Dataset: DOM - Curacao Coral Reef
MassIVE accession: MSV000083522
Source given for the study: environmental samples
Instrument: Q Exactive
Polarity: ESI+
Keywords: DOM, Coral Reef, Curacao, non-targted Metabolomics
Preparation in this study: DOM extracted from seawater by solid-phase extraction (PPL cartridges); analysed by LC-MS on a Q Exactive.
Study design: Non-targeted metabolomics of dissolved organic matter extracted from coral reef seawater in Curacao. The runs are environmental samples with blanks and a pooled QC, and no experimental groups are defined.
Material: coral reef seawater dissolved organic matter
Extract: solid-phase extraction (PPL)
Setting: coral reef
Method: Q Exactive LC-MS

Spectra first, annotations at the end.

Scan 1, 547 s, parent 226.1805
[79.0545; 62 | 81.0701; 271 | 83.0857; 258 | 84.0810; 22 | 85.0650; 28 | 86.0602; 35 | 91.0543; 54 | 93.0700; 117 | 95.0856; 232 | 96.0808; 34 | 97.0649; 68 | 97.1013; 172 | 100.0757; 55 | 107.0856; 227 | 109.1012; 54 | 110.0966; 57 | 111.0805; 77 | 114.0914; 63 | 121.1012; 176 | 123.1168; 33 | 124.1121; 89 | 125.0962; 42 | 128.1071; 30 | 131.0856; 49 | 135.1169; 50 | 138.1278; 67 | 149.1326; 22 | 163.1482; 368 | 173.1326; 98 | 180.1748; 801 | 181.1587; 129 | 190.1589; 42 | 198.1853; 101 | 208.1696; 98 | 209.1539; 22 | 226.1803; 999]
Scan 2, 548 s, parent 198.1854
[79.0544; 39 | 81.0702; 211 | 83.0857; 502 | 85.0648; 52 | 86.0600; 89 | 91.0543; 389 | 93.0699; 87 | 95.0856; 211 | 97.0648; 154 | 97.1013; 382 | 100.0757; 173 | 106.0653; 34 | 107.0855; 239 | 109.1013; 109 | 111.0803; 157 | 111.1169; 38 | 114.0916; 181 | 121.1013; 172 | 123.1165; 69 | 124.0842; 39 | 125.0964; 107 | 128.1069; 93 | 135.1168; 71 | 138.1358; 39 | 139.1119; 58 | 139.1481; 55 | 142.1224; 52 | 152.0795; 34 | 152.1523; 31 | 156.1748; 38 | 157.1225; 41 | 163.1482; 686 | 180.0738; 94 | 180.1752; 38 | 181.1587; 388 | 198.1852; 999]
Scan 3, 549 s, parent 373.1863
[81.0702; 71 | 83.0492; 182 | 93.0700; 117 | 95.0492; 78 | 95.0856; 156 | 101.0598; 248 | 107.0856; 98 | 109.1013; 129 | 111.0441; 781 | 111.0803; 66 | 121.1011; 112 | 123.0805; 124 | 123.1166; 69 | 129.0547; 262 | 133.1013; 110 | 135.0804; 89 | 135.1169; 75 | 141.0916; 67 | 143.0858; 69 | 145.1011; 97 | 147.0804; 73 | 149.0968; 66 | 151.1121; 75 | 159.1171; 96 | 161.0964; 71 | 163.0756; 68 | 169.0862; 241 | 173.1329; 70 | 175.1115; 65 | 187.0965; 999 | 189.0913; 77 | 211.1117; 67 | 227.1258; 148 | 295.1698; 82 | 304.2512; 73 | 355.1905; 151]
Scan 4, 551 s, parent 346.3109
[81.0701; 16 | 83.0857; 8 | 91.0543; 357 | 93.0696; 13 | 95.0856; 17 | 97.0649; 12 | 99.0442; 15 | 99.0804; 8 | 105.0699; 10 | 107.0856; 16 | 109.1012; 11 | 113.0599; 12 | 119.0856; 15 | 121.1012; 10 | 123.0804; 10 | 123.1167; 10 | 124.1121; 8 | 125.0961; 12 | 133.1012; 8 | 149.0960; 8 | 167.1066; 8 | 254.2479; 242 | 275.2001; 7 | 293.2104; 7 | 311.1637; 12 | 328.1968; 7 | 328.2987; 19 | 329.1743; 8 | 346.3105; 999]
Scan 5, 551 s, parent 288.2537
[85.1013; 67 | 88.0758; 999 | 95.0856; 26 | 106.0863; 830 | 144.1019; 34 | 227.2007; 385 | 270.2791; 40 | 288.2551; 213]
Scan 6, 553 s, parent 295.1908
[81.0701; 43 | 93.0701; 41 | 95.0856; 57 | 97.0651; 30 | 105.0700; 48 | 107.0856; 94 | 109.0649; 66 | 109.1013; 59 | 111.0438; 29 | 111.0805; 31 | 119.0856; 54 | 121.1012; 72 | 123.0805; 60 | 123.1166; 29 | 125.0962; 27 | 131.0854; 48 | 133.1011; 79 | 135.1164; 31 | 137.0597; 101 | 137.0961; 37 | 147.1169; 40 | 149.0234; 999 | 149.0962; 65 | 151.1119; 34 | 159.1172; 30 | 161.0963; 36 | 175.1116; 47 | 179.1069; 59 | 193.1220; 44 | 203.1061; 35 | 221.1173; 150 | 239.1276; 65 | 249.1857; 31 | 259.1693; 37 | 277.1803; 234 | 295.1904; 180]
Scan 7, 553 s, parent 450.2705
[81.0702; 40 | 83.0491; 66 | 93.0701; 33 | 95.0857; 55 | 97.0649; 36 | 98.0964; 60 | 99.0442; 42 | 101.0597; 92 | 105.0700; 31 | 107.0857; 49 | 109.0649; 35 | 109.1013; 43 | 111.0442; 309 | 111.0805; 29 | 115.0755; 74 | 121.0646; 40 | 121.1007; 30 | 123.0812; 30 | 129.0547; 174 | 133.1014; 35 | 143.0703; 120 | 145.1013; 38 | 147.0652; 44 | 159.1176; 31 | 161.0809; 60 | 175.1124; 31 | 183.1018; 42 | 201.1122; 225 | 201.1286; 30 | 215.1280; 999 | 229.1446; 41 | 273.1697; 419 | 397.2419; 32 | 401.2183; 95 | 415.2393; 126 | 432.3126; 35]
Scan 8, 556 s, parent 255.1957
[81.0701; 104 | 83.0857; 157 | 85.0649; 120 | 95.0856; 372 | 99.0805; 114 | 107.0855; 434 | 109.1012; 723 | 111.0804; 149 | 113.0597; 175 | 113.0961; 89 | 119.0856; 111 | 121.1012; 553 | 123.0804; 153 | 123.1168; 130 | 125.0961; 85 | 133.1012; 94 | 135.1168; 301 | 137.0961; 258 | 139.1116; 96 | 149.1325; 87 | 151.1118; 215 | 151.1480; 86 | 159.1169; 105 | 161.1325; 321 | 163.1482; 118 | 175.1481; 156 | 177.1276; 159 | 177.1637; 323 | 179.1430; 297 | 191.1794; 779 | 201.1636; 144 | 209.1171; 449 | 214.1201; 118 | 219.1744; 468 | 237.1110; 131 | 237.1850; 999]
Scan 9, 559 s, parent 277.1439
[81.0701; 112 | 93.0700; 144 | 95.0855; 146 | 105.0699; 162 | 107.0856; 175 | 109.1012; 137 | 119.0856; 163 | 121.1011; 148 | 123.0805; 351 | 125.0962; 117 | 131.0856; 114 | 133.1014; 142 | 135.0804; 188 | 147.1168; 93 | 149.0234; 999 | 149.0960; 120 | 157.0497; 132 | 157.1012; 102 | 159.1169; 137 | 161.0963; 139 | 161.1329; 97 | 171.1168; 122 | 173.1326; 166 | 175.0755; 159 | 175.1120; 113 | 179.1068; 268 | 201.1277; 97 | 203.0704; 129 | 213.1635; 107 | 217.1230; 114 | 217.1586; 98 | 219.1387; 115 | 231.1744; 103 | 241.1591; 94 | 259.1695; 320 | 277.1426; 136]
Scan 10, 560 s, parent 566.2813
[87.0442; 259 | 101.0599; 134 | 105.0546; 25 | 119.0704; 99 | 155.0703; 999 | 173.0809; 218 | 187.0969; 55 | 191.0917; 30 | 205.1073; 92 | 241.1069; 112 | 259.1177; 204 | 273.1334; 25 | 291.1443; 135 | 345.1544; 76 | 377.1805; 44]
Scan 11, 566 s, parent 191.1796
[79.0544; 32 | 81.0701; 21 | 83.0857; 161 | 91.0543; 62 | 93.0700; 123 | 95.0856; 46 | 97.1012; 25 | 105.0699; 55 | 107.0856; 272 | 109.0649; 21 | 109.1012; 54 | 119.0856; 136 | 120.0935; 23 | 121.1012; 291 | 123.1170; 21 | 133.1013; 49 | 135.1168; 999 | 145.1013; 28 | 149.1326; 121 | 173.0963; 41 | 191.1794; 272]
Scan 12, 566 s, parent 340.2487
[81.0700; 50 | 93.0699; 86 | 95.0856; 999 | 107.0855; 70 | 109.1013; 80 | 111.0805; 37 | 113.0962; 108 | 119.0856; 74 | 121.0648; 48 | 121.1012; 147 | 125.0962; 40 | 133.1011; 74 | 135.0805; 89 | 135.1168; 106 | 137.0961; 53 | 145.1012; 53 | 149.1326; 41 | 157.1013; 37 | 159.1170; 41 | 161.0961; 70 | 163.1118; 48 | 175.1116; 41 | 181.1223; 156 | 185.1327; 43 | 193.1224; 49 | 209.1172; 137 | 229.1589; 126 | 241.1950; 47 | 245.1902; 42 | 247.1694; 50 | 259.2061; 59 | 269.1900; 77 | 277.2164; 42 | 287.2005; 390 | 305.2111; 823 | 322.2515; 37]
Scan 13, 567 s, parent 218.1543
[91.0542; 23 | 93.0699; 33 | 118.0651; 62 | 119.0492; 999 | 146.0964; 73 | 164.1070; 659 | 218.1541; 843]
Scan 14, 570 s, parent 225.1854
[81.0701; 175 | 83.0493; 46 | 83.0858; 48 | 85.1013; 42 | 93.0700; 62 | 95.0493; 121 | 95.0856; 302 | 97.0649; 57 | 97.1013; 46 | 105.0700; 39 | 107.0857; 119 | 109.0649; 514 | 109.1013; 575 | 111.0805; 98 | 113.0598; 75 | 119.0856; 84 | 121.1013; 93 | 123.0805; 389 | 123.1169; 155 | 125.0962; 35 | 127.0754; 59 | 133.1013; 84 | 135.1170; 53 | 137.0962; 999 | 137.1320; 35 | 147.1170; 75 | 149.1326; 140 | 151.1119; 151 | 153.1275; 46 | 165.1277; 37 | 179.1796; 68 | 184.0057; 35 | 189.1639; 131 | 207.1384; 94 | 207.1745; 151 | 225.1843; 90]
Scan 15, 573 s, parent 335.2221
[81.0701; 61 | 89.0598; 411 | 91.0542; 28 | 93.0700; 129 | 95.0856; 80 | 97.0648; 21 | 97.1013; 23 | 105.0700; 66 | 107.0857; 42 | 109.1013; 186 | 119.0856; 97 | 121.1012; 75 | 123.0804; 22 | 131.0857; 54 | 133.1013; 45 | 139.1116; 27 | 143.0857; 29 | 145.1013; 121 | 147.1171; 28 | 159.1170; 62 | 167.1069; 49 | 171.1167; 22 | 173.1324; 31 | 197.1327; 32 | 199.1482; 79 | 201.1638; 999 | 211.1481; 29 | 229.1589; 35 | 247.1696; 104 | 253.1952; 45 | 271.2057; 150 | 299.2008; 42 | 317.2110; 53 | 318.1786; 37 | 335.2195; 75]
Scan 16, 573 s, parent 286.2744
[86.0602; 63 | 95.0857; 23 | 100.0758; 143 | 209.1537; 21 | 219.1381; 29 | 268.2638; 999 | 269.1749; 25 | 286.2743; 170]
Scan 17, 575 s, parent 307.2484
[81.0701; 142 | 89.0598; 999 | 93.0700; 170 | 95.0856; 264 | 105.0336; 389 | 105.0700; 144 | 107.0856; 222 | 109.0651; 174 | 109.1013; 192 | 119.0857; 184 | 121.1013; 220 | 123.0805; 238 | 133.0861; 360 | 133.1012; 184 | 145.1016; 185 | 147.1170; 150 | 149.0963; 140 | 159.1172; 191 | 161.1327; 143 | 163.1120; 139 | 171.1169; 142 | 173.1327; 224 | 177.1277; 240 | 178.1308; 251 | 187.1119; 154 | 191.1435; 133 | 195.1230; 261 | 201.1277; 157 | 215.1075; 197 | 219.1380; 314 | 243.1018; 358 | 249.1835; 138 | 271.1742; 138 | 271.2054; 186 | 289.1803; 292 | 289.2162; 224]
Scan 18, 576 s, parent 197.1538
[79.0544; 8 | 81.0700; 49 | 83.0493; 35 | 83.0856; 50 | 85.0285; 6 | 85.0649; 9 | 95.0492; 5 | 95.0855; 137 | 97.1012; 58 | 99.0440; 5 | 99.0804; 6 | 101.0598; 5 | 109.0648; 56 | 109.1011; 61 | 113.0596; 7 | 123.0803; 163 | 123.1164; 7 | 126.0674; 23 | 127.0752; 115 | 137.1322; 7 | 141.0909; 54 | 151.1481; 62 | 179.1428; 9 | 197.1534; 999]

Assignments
1 (226.1805): Level 3: related to the [M+H-H2O]+ ion of Brassylic acid, O=C(O)CCCCCCCCCCCC(=O)O, with +HN -O (-0.9840 Da). That gives C13H24NO2+. Suggests O replaced by NH (such as acid to amide). The formula is firmer than the structure.
Peaks: 226.1803: C13H24NO2+ precursor; 209.1539: C13H21O2+ (loss of NH3); 208.1696: C13H22NO+ (loss of H2O); 190.1589: C13H20N+ (loss of 2 H2O); 181.1587: C12H21O+ (loss of CH3NO); 180.1748: C12H22N+ (loss of CH2O2); 173.1326: C13H17+ (loss of 2 H2O + NH3); 163.1482: C12H19+ (loss of CH5NO2); 149.1326: C11H17+ (loss of C2H7NO2); 138.1278: C9H16N+ (loss of C4H8O2); 135.1169: C10H15+ (loss of C3H9NO2); 131.0856: C10H11+ (loss of C3H13NO2); 128.1071: C7H14NO+ (loss of C6H10O); 125.0962: C8H13O+; 124.1121: C8H14N+; 123.1168: C9H15+; 121.1012: C9H13+; 114.0914: C6H12NO+; 111.0805: C7H11O+; 110.0966: C7H12N+; 109.1012: C8H13+; 107.0856: C8H11+; 100.0757: C5H10NO+; 97.1013: C7H13+; 97.0649: C6H9O+; 96.0808: C6H10N+; 95.0856: C7H11+; 93.0700: C7H9+; 91.0543: C7H7+; 85.0650: C5H9O+; 84.0810: C5H10N+; 83.0857: C6H11+; 81.0701: C6H9+; 79.0545: C6H7+
2 (198.1854): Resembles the [M+H-H2O]+ spectrum of 3-hydroxylauric acid (CCCCCCCCCC(O)CC(=O)O, m/z 199.1693); the precursor differs by +HN -O. Ion formula C12H24NO+. Suggests O replaced by NH (such as acid to amide). The scaffold is a hypothesis.
Peaks: 198.1852: C12H24NO+ precursor; 181.1587: C12H21O+ (loss of NH3); 180.1752: C12H22N+ (loss of H2O); 163.1482: C12H19+ (loss of H2O + NH3); 142.1224: C8H16NO+ (loss of C4H8); 139.1481: C10H19+ (loss of C2H5NO); 139.1119: C9H15O+ (loss of C3H9N); 135.1168: C10H15+ (loss of C2H9NO); 128.1069: C7H14NO+ (loss of C5H10); 125.0964: C8H13O+ (loss of C4H11N); 123.1165: C9H15+ (loss of C3H9NO); 121.1013: C9H13+ (loss of C3H11NO); 114.0916: C6H12NO+ (loss of C6H12); 111.1169: C8H15+ (loss of C4H9NO); 111.0803: C7H11O+ (loss of C5H13N); 109.1013: C8H13+ (loss of C4H11NO); 107.0855: C8H11+ (loss of C4H13NO); 100.0757: C5H10NO+ (loss of C7H14); 97.1013: C7H13+; 97.0648: C6H9O+; 95.0856: C7H11+; 93.0699: C7H9+; 86.0600: C4H8NO+; 85.0648: C5H9O+; 83.0857: C6H11+; 81.0702: C6H9+; 79.0544: C6H7+
3 (373.1863): Ion formula C18H29O8+; adduct and structure open.
Peaks: 211.1117: C15H15O+; 189.0913: C12H13O2+; 187.0965: C9H15O4+; 175.1115: C12H15O+; 173.1329: C13H17+; 169.0862: C9H13O3+; 163.0756: C10H11O2+; 161.0964: C11H13O+; 159.1171: C12H15+; 151.1121: C10H15O+; 149.0968: C10H13O+; 147.0804: C10H11O+; 145.1011: C11H13+; 143.0858: C11H11+; 141.0916: C8H13O2+; 135.1169: C10H15+; 135.0804: C9H11O+; 133.1013: C10H13+; 129.0547: C6H9O3+; 123.1166: C9H15+; 123.0805: C8H11O+; 121.1011: C9H13+; 111.0803: C7H11O+; 111.0441: C6H7O2+; 109.1013: C8H13+; 107.0856: C8H11+; 101.0598: C5H9O2+; 95.0856: C7H11+; 95.0492: C6H7O+; 93.0700: C7H9+; 83.0492: C5H7O+; 81.0702: C6H9+
4 (346.3109): Likely formula C23H40NO ([M]+, ion C23H40NO+).
Peaks: 346.3105: C23H40NO+ precursor; 254.2479: C16H32NO+ (loss of C7H8); 119.0856: C9H11+; 107.0856: C8H11+; 95.0856: C7H11+; 91.0543: C7H7+; 81.0701: C6H9+
Candidates for C23H40NO [M]+, with the chance of each: CC(=O)CCCCCCCCCCCC[N+](C)(C)Cc1ccccc1 0.20; other 0.80
5 (288.2537): [M+H]+, C16H33NO3, CCCCCCCCCCCC(=O)N(CCO)CCO, Lauryl diethanolamide [level 2] The spectrum does not place double bonds or branches. Belongs to Fatty Acyls.
Peaks: 288.2551: C16H34NO3+ precursor; 227.2007: C14H27O2+ (loss of C2H7NO); 106.0863: C4H12NO2+; 95.0856: C7H11+; 88.0758: C4H10NO+; 85.1013: C6H13+
6 (295.1908): Ion formula C17H27O4+; adduct and structure open.
Peaks: 295.1904: C17H27O4+ precursor; 277.1803: C17H25O3+ (loss of H2O); 239.1276: C13H19O4+ (loss of C4H8); 221.1173: C13H17O3+ (loss of C4H10O); 193.1220: C12H17O2+; 179.1069: C11H15O2+; 175.1116: C12H15O+; 149.0962: C10H13O+; 149.0234: C8H5O3+; 137.0597: C8H9O2+; 133.1011: C10H13+; 131.0854: C10H11+; 123.0805: C8H11O+; 121.1012: C9H13+; 119.0856: C9H11+; 109.1013: C8H13+; 109.0649: C7H9O+; 107.0856: C8H11+; 105.0700: C8H9+; 95.0856: C7H11+; 93.0701: C7H9+; 81.0701: C6H9+
7 (450.2705): Likely formula C21H36O9 ([M+NH4]+, ion C21H40NO9+).
Peaks: 401.2183: C20H33O8+ (loss of CH7NO); 273.1697: C14H25O5+; 215.1280: C11H19O4+; 201.1122: C10H17O4+; 183.1018: C10H15O3+; 161.0809: C7H13O4+; 147.0652: C6H11O4+; 143.0703: C7H11O3+; 129.0547: C6H9O3+; 115.0755: C6H11O2+; 111.0442: C6H7O2+; 109.1013: C8H13+; 107.0857: C8H11+; 101.0597: C5H9O2+; 99.0442: C5H7O2+; 95.0857: C7H11+; 83.0491: C5H7O+; 81.0702: C6H9+
8 (255.1957): Ion formula C15H27O3+; adduct and structure open.
Peaks: 237.1850: C15H25O2+ (loss of H2O); 219.1744: C15H23O+ (loss of 2 H2O); 201.1636: C15H21+ (loss of 3 H2O); 191.1794: C14H23+ (loss of CH2O2 + H2O); 179.1430: C12H19O+ (loss of C3H8O2); 177.1637: C13H21+ (loss of C2H6O3); 177.1276: C12H17O+ (loss of C3H10O2); 175.1481: C13H19+ (loss of C2H8O3); 163.1482: C12H19+ (loss of C3H8O3); 161.1325: C12H17+ (loss of C3H10O3); 159.1169: C12H15+ (loss of C3H12O3); 151.1480: C11H19+; 151.1118: C10H15O+; 149.1325: C11H17+; 139.1116: C9H15O+; 137.0961: C9H13O+; 135.1168: C10H15+; 133.1012: C10H13+; 125.0961: C8H13O+; 123.1168: C9H15+; 123.0804: C8H11O+; 121.1012: C9H13+; 119.0856: C9H11+; 113.0961: C7H13O+; 113.0597: C6H9O2+; 111.0804: C7H11O+; 109.1012: C8H13+; 107.0855: C8H11+; 99.0805: C6H11O+; 95.0856: C7H11+; 85.0649: C5H9O+; 83.0857: C6H11+; 81.0701: C6H9+
9 (277.1439): Ion formula C16H21O4+; adduct and structure open.
Peaks: 277.1426: C16H21O4+ precursor; 219.1387: C14H19O2+ (loss of C2H2O2); 217.1230: C14H17O2+ (loss of C2H4O2); 203.0704: C12H11O3+ (loss of C4H10O); 201.1277: C14H17O+ (loss of C2H4O3); 179.1068: C11H15O2+ (loss of C5H6O2); 175.1120: C12H15O+; 175.0755: C11H11O2+; 173.1326: C13H17+; 171.1168: C13H15+; 161.1329: C12H17+; 161.0963: C11H13O+; 159.1169: C12H15+; 157.1012: C12H13+; 157.0497: C7H9O4+; 149.0960: C10H13O+; 149.0234: C8H5O3+; 147.1168: C11H15+; 135.0804: C9H11O+; 133.1014: C10H13+; 131.0856: C10H11+; 125.0962: C8H13O+; 123.0805: C8H11O+; 121.1011: C9H13+; 119.0856: C9H11+; 109.1012: C8H13+; 107.0856: C8H11+; 105.0699: C8H9+; 95.0855: C7H11+; 93.0700: C7H9+; 81.0701: C6H9+
10 (566.2813): Likely formula C25H40O13 ([M+NH4]+, ion C25H44NO13+). Class: Carboxylic acids and derivatives.
Peaks: 377.1805: C17H29O9+; 345.1544: C16H25O8+; 291.1443: C13H23O7+; 259.1177: C12H19O6+; 241.1069: C12H17O5+; 205.1073: C9H17O5+; 187.0969: C9H15O4+; 173.0809: C8H13O4+; 155.0703: C8H11O3+; 119.0704: C5H11O3+; 101.0599: C5H9O2+; 87.0442: C4H7O2+
Candidates for C25H40O13 [M+NH4]+, with the chance of each: COC(=O)CC(C)OC(=O)CC(C)OC(=O)CC(C)OC(=O)CC(C)OC(=O)CC(C)OC(=O)CC(C)O (in silico) 0.16; other 0.84
11 (191.1796): Ion formula C14H23+; adduct and structure open.
Peaks: 191.1794: C14H23+ precursor; 149.1326: C11H17+ (loss of C3H6); 135.1168: C10H15+ (loss of C4H8); 133.1013: C10H13+ (loss of C4H10); 121.1012: C9H13+ (loss of C5H10); 119.0856: C9H11+ (loss of C5H12); 109.1012: C8H13+ (loss of C6H10); 107.0856: C8H11+ (loss of C6H12); 105.0699: C8H9+ (loss of C6H14); 95.0856: C7H11+ (loss of C7H12); 93.0700: C7H9+ (loss of C7H14); 91.0543: C7H7+; 83.0857: C6H11+
12 (340.2487): Ion formula C19H34NO4+; adduct and structure open.
Peaks: 305.2111: C19H29O3+ (loss of H2O + NH3); 287.2005: C19H27O2+ (loss of 2 H2O + NH3); 277.2164: C18H29O2+ (loss of CH5NO2); 269.1900: C19H25O+ (loss of H9NO3); 259.2061: C18H27O+ (loss of CH7NO3); 247.1694: C16H23O2+ (loss of C3H11NO2); 245.1902: C17H25O+ (loss of C2H9NO3); 241.1950: C18H25+ (loss of CH9NO4); 229.1589: C16H21O+; 209.1172: C12H17O3+; 193.1224: C12H17O2+; 185.1327: C14H17+; 181.1223: C11H17O2+; 175.1116: C12H15O+; 163.1118: C11H15O+; 161.0961: C11H13O+; 159.1170: C12H15+; 149.1326: C11H17+; 145.1012: C11H13+; 137.0961: C9H13O+; 135.1168: C10H15+; 135.0805: C9H11O+; 133.1011: C10H13+; 125.0962: C8H13O+; 121.1012: C9H13+; 121.0648: C8H9O+; 119.0856: C9H11+; 113.0962: C7H13O+; 109.1013: C8H13+; 107.0855: C8H11+; 95.0856: C7H11+; 93.0699: C7H9+; 81.0700: C6H9+
13 (218.1543): Likely formula C14H19NO ([M+H]+, ion C14H20NO+). Class: Benzene and substituted derivatives.
Peaks: 218.1541: C14H20NO+ precursor; 164.1070: C10H14NO+ (loss of C4H6); 146.0964: C10H12N+ (loss of C4H8O); 119.0492: C8H7O+ (loss of C6H13N); 118.0651: C8H8N+
14 (225.1854): Ion formula C14H25O2+; adduct and structure open.
Peaks: 225.1843: C14H25O2+ precursor; 207.1745: C14H23O+ (loss of H2O); 189.1639: C14H21+ (loss of 2 H2O); 179.1796: C13H23+ (loss of CH2O2); 153.1275: C10H17O+ (loss of C4H8O); 151.1119: C10H15O+ (loss of C4H10O); 149.1326: C11H17+ (loss of C3H8O2); 147.1170: C11H15+ (loss of C3H10O2); 137.0962: C9H13O+ (loss of C5H12O); 135.1170: C10H15+ (loss of C4H10O2); 127.0754: C7H11O2+ (loss of C7H14); 123.1169: C9H15+; 123.0805: C8H11O+; 121.1013: C9H13+; 119.0856: C9H11+; 113.0598: C6H9O2+; 111.0805: C7H11O+; 109.1013: C8H13+; 109.0649: C7H9O+; 107.0857: C8H11+; 97.1013: C7H13+; 97.0649: C6H9O+; 95.0856: C7H11+; 95.0493: C6H7O+; 93.0700: C7H9+; 85.1013: C6H13+; 83.0858: C6H11+; 83.0493: C5H7O+; 81.0701: C6H9+
15 (335.2221): Likely formula C20H30O4 ([M+H]+, ion C20H31O4+).
Peaks: 335.2195: C20H31O4+ precursor; 317.2110: C20H29O3+ (loss of H2O); 299.2008: C20H27O2+ (loss of 2 H2O); 271.2057: C19H27O+ (loss of CH2O2 + H2O); 253.1952: C19H25+ (loss of CH6O4); 247.1696: C16H23O2+ (loss of C4H8O2); 201.1638: C15H21+; 199.1482: C15H19+; 167.1069: C10H15O2+; 159.1170: C12H15+; 145.1013: C11H13+; 133.1013: C10H13+; 131.0857: C10H11+; 121.1012: C9H13+; 119.0856: C9H11+; 109.1013: C8H13+; 107.0857: C8H11+; 105.0700: C8H9+; 95.0856: C7H11+; 93.0700: C7H9+; 81.0701: C6H9+
Candidates for C20H30O4 [M+H]+, with the chance of each: CC(C)C1(O)C=C2C(=O)CC3C(C)(C(=O)O)CCCC3(C)C2CC1 0.08; CC1(C(=O)O)CCCC2(C)C3CC4OC(C)(C)C4(O)C=C3CCC12 0.04; other 0.88
16 (286.2744): Likely formula C17H35NO2 ([M+H]+, ion C17H36NO2+).
Peaks: 286.2743: C17H36NO2+ precursor; 268.2638: C17H34NO+ (loss of H2O); 100.0758: C5H10NO+; 86.0602: C4H8NO+
17 (307.2484): Likely formula C16H34O5 ([M+H]+, ion C16H35O5+). Class: Organooxygen compounds.
Peaks: 195.1230: C8H19O5+; 191.1435: C13H19O+; 163.1120: C11H15O+; 161.1327: C12H17+; 159.1172: C12H15+; 149.0963: C10H13O+; 147.1170: C11H15+; 145.1016: C11H13+; 133.1012: C10H13+; 133.0861: C6H13O3+; 123.0805: C8H11O+; 121.1013: C9H13+; 119.0857: C9H11+; 109.1013: C8H13+; 109.0651: C7H9O+; 107.0856: C8H11+; 105.0700: C8H9+; 95.0856: C7H11+; 93.0700: C7H9+; 89.0598: C4H9O2+; 81.0701: C6H9+
Candidates for C16H34O5 [M+H]+, with the chance of each: CCCCCCCCOCCOCCOCCOCCO 0.28; other 0.72
18 (197.1538): Ion formula C12H21O2+; adduct and structure open.
Peaks: 197.1534: C12H21O2+ precursor; 179.1428: C12H19O+ (loss of H2O); 151.1481: C11H19+ (loss of CH2O2); 141.0909: C8H13O2+ (loss of C4H8); 137.1322: C10H17+ (loss of C2H4O2); 127.0752: C7H11O2+ (loss of C5H10); 123.1164: C9H15+ (loss of C3H6O2); 123.0803: C8H11O+ (loss of C4H10O); 113.0596: C6H9O2+ (loss of C6H12); 109.1011: C8H13+ (loss of C4H8O2); 109.0648: C7H9O+ (loss of C5H12O); 97.1012: C7H13+; 95.0855: C7H11+; 85.0649: C5H9O+; 83.0856: C6H11+; 83.0493: C5H7O+; 81.0700: C6H9+; 79.0544: C6H7+
